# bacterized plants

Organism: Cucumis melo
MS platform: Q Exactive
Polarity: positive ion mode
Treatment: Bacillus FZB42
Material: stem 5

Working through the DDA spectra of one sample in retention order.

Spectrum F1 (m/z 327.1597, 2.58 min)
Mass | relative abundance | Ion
121.065 | 8 | C8H9O+
131.049 | 15 | C9H7O+
133.065 | 42 | C9H9O+
135.080 | 10 | C9H11O+
137.060 | 100 | C8H9O2+
145.065 | 7 | C10H9O+
151.076 | 14 | C9H11O2+
163.076 | 73 | C10H11O2+
295.133 | 13 | C19H19O3+ loss of CH4O
327.160 | 11 | C20H23O4+ precursor
Annotation: Ion formula C20H23O4+; adduct and structure open.

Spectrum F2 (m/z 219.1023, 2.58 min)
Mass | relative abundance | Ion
129.070 | 13 | C10H9+ loss of C3H6O3
131.086 | 23 | C10H11+ loss of C3H4O3
133.101 | 14 | C10H13+ loss of C3H2O3
141.070 | 20 | C11H9+ loss of C2H6O3
157.065 | 14 | C11H9O+ loss of C2H6O2
159.081 | 23 | C11H11O+ loss of C2H4O2
174.068 | 38 | C11H10O2+•
189.091 | 98 | C12H13O2+ loss of CH2O
201.091 | 39 | C13H13O2+ loss of H2O
219.102 | 100 | C13H15O3+ precursor
Annotation: Ion formula C13H15O3+; adduct and structure open.

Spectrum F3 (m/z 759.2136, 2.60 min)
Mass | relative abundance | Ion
165.055 | 100 | C9H9O3+
283.060 | 26 | C16H11O5+
309.097 | 7 | C15H17O7+
313.071 | 46 | C17H13O6+
337.071 | 24 | C19H13O6+
367.082 | 12 | C20H15O7+
379.082 | 8 | C21H15O7+
397.094 | 7 | C21H17O8+
415.104 | 11 | C21H19O9+
433.113 | 8 | C21H21O10+
Annotation: Ion C36H39O18+, likely [M+H]+ of C36H38O18; structure open. Class: Tannins.

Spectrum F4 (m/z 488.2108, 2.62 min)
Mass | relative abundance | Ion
85.029 | 12 | C4H5O2+
87.044 | 7 | C4H7O2+
97.029 | 10 | C5H5O2+
109.028 | 5 | C6H5O2+
109.065 | 5 | C7H9O+
121.065 | 8 | C8H9O+
127.039 | 11 | C6H7O3+
137.096 | 42 | C9H13O+
177.127 | 6 | C12H17O+
223.133 | 100 | C13H19O3+
Annotation: Ion C22H34NO11+, likely [M+NH4]+ of C22H30O11; structure open.

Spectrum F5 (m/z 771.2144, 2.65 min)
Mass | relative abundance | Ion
145.029 | 25 | C9H5O2+
177.055 | 100 | C10H9O3+
283.060 | 21 | C16H11O5+
313.070 | 34 | C17H13O6+
337.071 | 17 | C19H13O6+
367.082 | 8 | C20H15O7+
379.082 | 7 | C21H15O7+
397.092 | 6 | C21H17O8+
415.103 | 8 | C21H19O9+
433.113 | 8 | C21H21O10+
Annotation: Ion formula C37H39O18+; adduct and structure open. Class: Flavonoids.

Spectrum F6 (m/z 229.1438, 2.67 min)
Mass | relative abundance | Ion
81.070 | 7 | C6H9+
83.086 | 5 | C6H11+
95.086 | 6 | C7H11+
109.101 | 100 | C8H13+
111.081 | 4 | C7H11O+
119.086 | 9 | C9H11+
137.096 | 6 | C9H13O+ loss of C3H8O3
155.107 | 10 | C9H15O2+ loss of C3H6O2
173.117 | 28 | C9H17O3+ loss of C3H4O
229.144 | 43 | C12H21O4+ precursor
Annotation: Ion formula C12H21O4+; adduct and structure open.

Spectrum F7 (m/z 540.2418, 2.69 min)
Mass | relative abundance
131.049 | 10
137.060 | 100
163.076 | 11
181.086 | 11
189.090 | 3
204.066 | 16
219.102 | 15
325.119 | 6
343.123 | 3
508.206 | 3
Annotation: Unknown.

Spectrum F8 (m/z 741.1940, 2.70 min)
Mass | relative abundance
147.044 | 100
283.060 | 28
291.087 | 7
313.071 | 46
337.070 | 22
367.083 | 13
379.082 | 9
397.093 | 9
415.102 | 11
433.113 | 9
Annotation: Unknown.

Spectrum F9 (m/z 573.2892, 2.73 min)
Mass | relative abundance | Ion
201.037 | 2 | 
275.073 | 2 | 
333.079 | 69 | C11H18NaO10+
335.095 | 32 | C11H20NaO10+
573.289 | 100 | C26H46NaO12+ precursor
Annotation: Ion C26H46NaO12+, likely [M+Na]+ of C26H46O12; structure open.

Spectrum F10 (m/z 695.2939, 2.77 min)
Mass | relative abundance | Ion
138.091 | 33 | C8H12NO+
166.086 | 100 | C9H12NO2+
204.066 | 13 | C11H10NO3+
325.118 | 20 | C18H17N2O4+
341.113 | 28 | C18H17N2O5+
353.113 | 21 | C19H17N2O5+
373.140 | 10 | C19H21N2O6+
488.182 | 10 | C27H26N3O6+
506.192 | 87 | C27H28N3O7+
538.217 | 23 | 
Annotation: Ion C35H43N4O11+, likely [M+H]+ of C35H42N4O11; structure open. Class: Tetrapyrroles and derivatives.

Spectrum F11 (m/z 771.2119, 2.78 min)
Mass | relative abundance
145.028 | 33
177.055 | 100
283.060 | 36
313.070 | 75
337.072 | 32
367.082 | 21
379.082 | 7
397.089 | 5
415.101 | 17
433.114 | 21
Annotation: Not annotated.

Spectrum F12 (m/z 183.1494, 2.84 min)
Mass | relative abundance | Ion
85.065 | 10 | C5H9O+ loss of C5H10N2
100.076 | 17 | C5H10NO+ loss of C5H9N
156.139 | 100 | C9H18NO+ loss of HCN
183.149 | 13 | C10H19N2O+ precursor
Annotation: Ion C10H19N2O+, likely [M+H]+ of C10H18N2O; structure open.

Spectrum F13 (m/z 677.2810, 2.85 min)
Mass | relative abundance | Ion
166.087 | 15 | C9H12NO2+
250.111 | 8 | 
279.112 | 11 | C17H15N2O2+
337.118 | 17 | C19H17N2O4+
355.130 | 14 | C19H19N2O5+
357.147 | 9 | C19H21N2O5+
367.128 | 16 | C20H19N2O5+
488.182 | 8 | C27H26N3O6+
520.208 | 100 | C28H30N3O7+
522.223 | 40 | C28H32N3O7+
Annotation: Ion C35H41N4O10+, likely [M+H]+ of C35H40N4O10; structure open. Class: Tetrapyrroles and derivatives.

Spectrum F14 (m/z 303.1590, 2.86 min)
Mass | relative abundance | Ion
109.101 | 9 | C8H13+
121.101 | 6 | C9H13+
123.117 | 7 | C9H15+
135.044 | 41 | C8H7O2+
153.055 | 6 | C8H9O3+
163.039 | 100 | C9H7O3+
181.050 | 41 | C9H9O4+
257.154 | 18 | C17H21O2+ loss of CH2O2
285.149 | 13 | C18H21O3+ loss of H2O
303.159 | 7 | C18H23O4+ precursor
Annotation: Ion formula C18H23O4+; adduct and structure open.

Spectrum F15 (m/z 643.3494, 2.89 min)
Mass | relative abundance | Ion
95.049 | 82 | C6H7O+
97.065 | 89 | C6H9O+
111.081 | 100 | C7H11O+
123.080 | 50 | C8H11O+
135.081 | 57 | C9H11O+
149.096 | 39 | C10H13O+
161.096 | 80 | C11H13O+
175.111 | 49 | C12H15O+
187.113 | 40 | C13H15O+
625.338 | 68 | C36H49O9+ loss of H2O
Annotation: Level 3: related to the [M+H-2H2O]+ ion of 3-Epi-Isocucurbitacin D, CC(C)(O)C=CC(=O)C(C)(O)C1C(O)CC2(C)C3CC=C4C(CC(=O)C(O)C4(C)C)C3(C)C(=O)CC12C, with +C6H10O5 (+162.0528 Da). (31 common, 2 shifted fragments) That gives C36H51O10+. The link is tentative.

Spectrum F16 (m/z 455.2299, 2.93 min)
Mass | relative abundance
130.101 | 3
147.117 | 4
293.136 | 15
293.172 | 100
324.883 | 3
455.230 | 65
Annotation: No annotation.

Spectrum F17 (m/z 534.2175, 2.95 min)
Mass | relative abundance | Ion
121.065 | 26 | C8H9O+
133.065 | 26 | C9H9O+
145.101 | 39 | C11H13+
159.117 | 16 | C12H15+
173.096 | 76 | C12H13O+
187.112 | 54 | C13H15O+
197.096 | 17 | C14H13O+
205.123 | 25 | C13H17O2+
215.107 | 100 | C14H15O2+
233.118 | 72 | C14H17O3+
Annotation: Ion C23H36NO13+, likely [M+NH4]+ of C23H32O13; structure open.

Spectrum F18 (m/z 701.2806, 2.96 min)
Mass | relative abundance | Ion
179.056 | 15 | 
321.122 | 13 | C17H18N2NaO3+
345.143 | 6 | 
468.191 | 6 | 
486.199 | 22 | C26H29N3NaO5+
512.181 | 5 | 
513.188 | 6 | 
625.262 | 6 | 
669.254 | 100 | C34H38N4NaO9+ loss of CH4O
701.277 | 96 | C35H42N4NaO10+ precursor
Annotation: Ion C35H42N4NaO10+, likely [M+Na]+ of C35H42N4O10; structure open. Class: Tetrapyrroles and derivatives.
Ranked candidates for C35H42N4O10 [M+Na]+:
- Hv-NCC-1, COC(=O)C1C(=O)c2c([nH]c(Cc3[nH]c(C=O)c(C)c3CCO)c2C)C1c1[nH]c(CC2NC(=O)C(C(O)CO)=C2C)c(C)c1CCC(=O)O (0.40)
- other (0.60)

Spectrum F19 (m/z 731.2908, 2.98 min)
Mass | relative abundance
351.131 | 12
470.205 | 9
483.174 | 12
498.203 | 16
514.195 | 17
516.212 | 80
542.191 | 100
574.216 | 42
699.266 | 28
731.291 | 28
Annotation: No annotation.

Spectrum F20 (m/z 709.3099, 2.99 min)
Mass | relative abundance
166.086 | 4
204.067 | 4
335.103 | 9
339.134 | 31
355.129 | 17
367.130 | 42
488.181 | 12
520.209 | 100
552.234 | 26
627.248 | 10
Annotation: Not annotated.

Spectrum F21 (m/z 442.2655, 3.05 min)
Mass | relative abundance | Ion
85.029 | 100 | C4H5O2+
97.029 | 61 | C5H5O2+
109.029 | 10 | C6H5O2+
115.039 | 30 | C5H7O3+
127.039 | 46 | C6H7O3+
133.050 | 29 | C5H9O4+
145.050 | 67 | C6H9O4+
163.060 | 13 | C6H11O5+
241.071 | 7 | C11H13O6+
259.081 | 6 | 
Annotation: Neutral formula C19H36O10 ([M+NH4]+); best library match 2-octoxy-6-[[(2S,3R,4S,5R)-3,4,5-trihydroxyoxan-2-yl]oxymethyl]oxane-3,4,5-triol, SMILES C(CCCCC)CCOC1OC(COC2OCC(O)C(O)C2O)C(O)C(O)C1O. Stereochemistry is not determined. Compound class: Fatty Acyls.

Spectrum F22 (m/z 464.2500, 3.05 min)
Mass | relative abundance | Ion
85.029 | 26 | C4H5O2+
91.054 | 12 | C7H7+
93.070 | 72 | C7H9+
97.029 | 28 | C5H5O2+
107.086 | 100 | C8H11+
115.039 | 23 | C5H7O3+
127.039 | 10 | C6H7O3+
133.050 | 18 | C5H9O4+
135.117 | 62 | C10H15+
145.050 | 14 | C6H9O4+
Annotation: C21H34O10, [M+NH4]+: CC1(C)C2CC=C(COC3OC(COC4OCC(O)(CO)C4O)C(O)C(O)C3O)C1C2 or an isomer (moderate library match). Class: Prenol lipids.

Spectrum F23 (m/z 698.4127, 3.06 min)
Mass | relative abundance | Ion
113.096 | 15 | C7H13O+
147.117 | 16 | C11H15+
189.128 | 19 | C13H17O+
307.206 | 21 | C22H27O+
325.216 | 43 | C22H29O2+
343.227 | 40 | C22H31O3+
367.228 | 52 | C24H31O3+
385.238 | 100 | C24H33O4+
403.248 | 23 | C24H35O5+
483.311 | 17 | 
Annotation: Ion C36H60NO12+, likely [M+NH4]+ of C36H56O12; structure open. Class: Steroids and steroid derivatives.
Ranked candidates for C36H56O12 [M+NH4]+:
- CC(C)(O)C=CC(O)C(C)(O)C1C(O)CC2(C)C3CC=C4C(CC(OC5OC(CO)C(O)C(O)C5O)C(=O)C4(C)C)C3(C)C(=O)CC12C (in silico) (0.11)
- CC1(C)C(=O)C(OC2OC(CO)C(O)C(O)C2O)CC2C1=CCC1C2(C)C(=O)CC2(C)C(C3(C)OC(C(C)(C)O)CC3O)C(O)CC12C (0.06)
- CC(=CC1CC(C)(O)C2C(CC3(C)C4C(O)C=C5C(CC(OC6OC(CO)C(O)C(O)C6O)C(O)C5(C)C)C4(C)C(=O)CC23C)O1)CO (0.04)
- other (0.79)

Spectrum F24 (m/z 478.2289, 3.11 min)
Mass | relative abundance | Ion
85.029 | 40 | C4H5O2+
87.044 | 55 | C4H7O2+
93.070 | 10 | C7H9+
97.029 | 75 | C5H5O2+
115.039 | 100 | C5H7O3+
121.101 | 25 | C9H13+
133.050 | 75 | C5H9O4+
145.050 | 8 | C6H9O4+
149.096 | 8 | C10H13O+
167.107 | 13 | C10H15O2+
Annotation: Ion C21H36NO11+, likely [M+NH4]+ of C21H32O11; structure open.

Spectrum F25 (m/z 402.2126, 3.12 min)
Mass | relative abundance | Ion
105.070 | 25 | C8H9+
119.085 | 17 | C9H11+
121.101 | 16 | C9H13+
145.101 | 100 | C11H13+
157.102 | 23 | C12H13+
159.117 | 35 | C12H15+
185.133 | 41 | C14H17+
187.112 | 20 | C13H15O+
205.123 | 32 | C13H17O2+
245.154 | 58 | C16H21O2+
Annotation: Ion C19H32NO8+, likely [M+NH4]+ of C19H28O8; structure open.

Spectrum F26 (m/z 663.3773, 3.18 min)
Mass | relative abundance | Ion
95.086 | 23 | C7H11+
113.096 | 100 | C7H13O+
123.080 | 9 | C8H11O+
145.101 | 9 | C11H13+
149.096 | 12 | C10H13O+
167.107 | 11 | C10H15O2+
189.127 | 25 | C13H17O+
447.289 | 9 | 
465.299 | 21 | C30H41O4+
483.312 | 22 | C30H43O5+
Annotation: Ion formula C36H55O11+; adduct and structure open. Class: Steroids and steroid derivatives.

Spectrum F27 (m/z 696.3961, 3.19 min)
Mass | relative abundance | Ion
111.081 | 63 | C7H11O+
113.060 | 34 | C6H9O2+
123.081 | 27 | C8H11O+
139.075 | 39 | C8H11O2+
165.091 | 27 | 
189.128 | 27 | C13H17O+
387.217 | 24 | C23H31O5+
463.285 | 32 | 
481.295 | 100 | 
499.306 | 89 | C30H43O6+
Annotation: C36H54O12, [M+NH4]+: arvenin III or an isomer (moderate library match). CC(C)(O)C=CC(=O)C(C)(O)C1C(O)CC2(C)C3CC=C4C(CC(OC5OC(CO)C(O)C(O)C5O)C(=O)C4(C)C)C3(C)C(=O)CC12C. Compound class: Lipids and lipid-like molecules > Steroids and steroid derivatives.

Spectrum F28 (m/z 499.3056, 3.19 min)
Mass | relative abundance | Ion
95.049 | 31 | C6H7O+
97.065 | 37 | C6H9O+
111.081 | 100 | C7H11O+
123.081 | 34 | C8H11O+
139.075 | 33 | C8H11O2+
159.117 | 27 | C12H15+
165.091 | 31 | C10H13O2+
369.206 | 33 | C23H29O4+
387.217 | 27 | C23H31O5+
481.295 | 54 | C30H41O5+ loss of H2O
Annotation: Ion formula C30H43O6+; adduct and structure open. Class: Steroids and steroid derivatives.

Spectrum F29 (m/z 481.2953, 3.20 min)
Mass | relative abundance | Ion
95.049 | 63 | C6H7O+
97.065 | 24 | C6H9O+
123.081 | 33 | C8H11O+
139.075 | 34 | C8H11O2+
145.101 | 18 | C11H13+
147.117 | 27 | C11H15+
171.117 | 17 | C13H15+
189.128 | 33 | C13H17O+
463.285 | 25 | C30H39O4+ loss of H2O
481.295 | 100 | C30H41O5+ precursor
Annotation: Ion formula C30H41O5+; adduct and structure open. Class: Steroids and steroid derivatives. Possibly formed in the source.

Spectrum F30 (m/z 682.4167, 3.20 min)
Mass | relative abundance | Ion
83.086 | 63 | C6H11+
109.101 | 28 | C8H13+
189.128 | 22 | C13H17O+
307.206 | 23 | C22H27O+
325.216 | 44 | C22H29O2+
343.227 | 40 | C22H31O3+
367.227 | 52 | C24H31O3+
385.238 | 100 | C24H33O4+
403.248 | 36 | C24H35O5+
467.316 | 25 | 
Annotation: Ion C36H60NO11+, likely [M+NH4]+ of C36H56O11; structure open. Class: Steroids and steroid derivatives.

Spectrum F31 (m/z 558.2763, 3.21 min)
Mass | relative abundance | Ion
81.034 | 17 | C5H5O+
85.029 | 61 | C4H5O2+
87.008 | 31 | C3H3O3+
97.029 | 28 | C5H5O2+
105.018 | 92 | C3H5O4+
109.028 | 31 | C6H5O2+
127.039 | 100 | C6H7O3+
145.050 | 32 | C6H9O4+
213.040 | 5 | C9H9O6+
231.050 | 28 | C9H11O7+
Annotation: Ion C23H44NO14+, likely [M+NH4]+ of C23H40O14; structure open.

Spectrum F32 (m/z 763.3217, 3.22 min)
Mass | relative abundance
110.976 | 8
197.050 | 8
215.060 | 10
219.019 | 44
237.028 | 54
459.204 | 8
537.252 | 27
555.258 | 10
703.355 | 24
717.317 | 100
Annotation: No annotation.

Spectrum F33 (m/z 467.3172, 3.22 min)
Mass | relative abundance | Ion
81.070 | 26 | C6H9+
107.086 | 29 | C8H11+
109.101 | 100 | C8H13+
123.117 | 24 | C9H15+
147.117 | 30 | C11H15+
149.097 | 22 | C10H13O+
151.112 | 44 | C10H15O+
159.117 | 20 | C12H15+
189.128 | 22 | C13H17O+
467.316 | 43 | C30H43O4+ precursor
Annotation: Ion formula C30H43O4+; adduct and structure open. Possibly formed in the source.

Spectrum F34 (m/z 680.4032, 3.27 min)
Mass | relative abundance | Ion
145.101 | 60 | C11H13+
147.117 | 44 | C11H15+
189.128 | 56 | C13H17O+
307.206 | 35 | C22H27O+
325.216 | 100 | C22H29O2+
343.228 | 56 | C22H31O3+
367.228 | 50 | C24H31O3+
385.238 | 29 | C24H33O4+
465.302 | 36 | 
483.312 | 76 | C30H43O5+
Annotation: Ion C36H58NO11+, likely [M+NH4]+ of C36H54O11; structure open. Class: Steroids and steroid derivatives.

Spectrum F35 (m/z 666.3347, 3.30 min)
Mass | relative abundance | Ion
85.029 | 50 | C4H5O2+
93.070 | 53 | C7H9+
95.086 | 46 | C7H11+
105.018 | 60 | C3H5O4+
105.070 | 40 | C8H9+
109.101 | 100 | C8H13+
127.039 | 62 | C6H7O3+
135.117 | 38 | C10H15+
147.117 | 61 | C11H15+
203.180 | 75 | C15H23+
Annotation: Ion C30H52NO15+, likely [M+NH4]+ of C30H48O15; structure open.

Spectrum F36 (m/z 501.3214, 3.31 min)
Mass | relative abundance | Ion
105.070 | 33 | C8H9+
145.101 | 48 | C11H13+
147.117 | 97 | C11H15+
149.096 | 32 | C10H13O+
159.117 | 31 | C12H15+
171.117 | 36 | C13H15+
175.112 | 31 | C12H15O+
189.128 | 100 | C13H17O+
465.301 | 38 | C30H41O4+ loss of 2 H2O
483.312 | 37 | C30H43O5+ loss of H2O
Annotation: Ion formula C30H45O6+; adduct and structure open. Possibly formed in the source.

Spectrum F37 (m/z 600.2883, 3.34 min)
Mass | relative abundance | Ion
81.034 | 13 | C5H5O+
85.029 | 75 | C4H5O2+
87.008 | 24 | C3H3O3+
97.029 | 39 | C5H5O2+
105.018 | 75 | C3H5O4+
109.029 | 41 | C6H5O2+
127.039 | 100 | C6H7O3+
145.050 | 27 | C6H9O4+
159.029 | 12 | C6H7O5+
231.050 | 32 | C9H11O7+
Annotation: Ion C25H46NO15+, likely [M+NH4]+ of C25H42O15; structure open.

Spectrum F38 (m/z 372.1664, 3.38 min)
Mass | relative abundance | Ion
105.070 | 25 | C8H9+
107.086 | 18 | C8H11+
121.065 | 30 | C8H9O+
133.065 | 25 | C9H9O+
145.102 | 29 | C11H13+
173.096 | 100 | C12H13O+
187.112 | 52 | C13H15O+
205.123 | 21 | C13H17O2+
215.107 | 86 | C14H15O2+
233.118 | 45 | C14H17O3+
Annotation: Ion C17H26NO8+, likely [M+NH4]+ of C17H22O8; structure open.
